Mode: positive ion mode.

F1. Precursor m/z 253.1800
{55.0545, 7} (C4H7+),
{57.0701, 49} (C4H9+),
{65.9100, 4},
{67.0544, 10} (C5H7+),
{69.0699, 7} (C5H9+),
{70.0652, 5},
{72.0807, 12},
{81.0699, 16} (C6H9+),
{83.0856, 6} (C6H11+),
{84.0808, 6},
{93.0698, 5} (C7H9+),
{95.0492, 12} (C6H7O+),
{95.0857, 18} (C7H11+),
{97.0285, 15} (C5H5O2+),
{97.1014, 5} (C7H13+),
{99.0445, 7} (C5H7O2+),
{107.0855, 6} (C8H11+),
{109.1012, 5} (C8H13+),
{123.0441, 24} (C7H7O2+),
{133.1009, 7} (C10H13+),
{137.0959, 5} (C9H13O+),
{141.0545, 40} (C7H9O3+),
{151.1118, 16} (C10H15O+),
{165.0542, 7},
{179.1062, 20} (C11H15O2+ (C4H10O lost)),
{197.1172, 100} (C11H17O3+ (C4H8 lost)),
{236.1284, 12},
{253.1800, 26} (C15H25O3+ precursor)
Annotation?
Likely formula C15H24O3 ([M+H]+, ion C15H25O3+). Elutes at 70 s.

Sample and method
Species: Mus musculus
Mass spectrometer: Q Exactive
Study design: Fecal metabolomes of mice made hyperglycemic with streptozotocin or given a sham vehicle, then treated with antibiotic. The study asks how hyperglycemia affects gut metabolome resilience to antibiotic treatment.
Method: Q Exactive
Strain: C57BL/6J
Material: feces
Study: Hyperglycemic Gut Antibiotic Resilience
MassIVE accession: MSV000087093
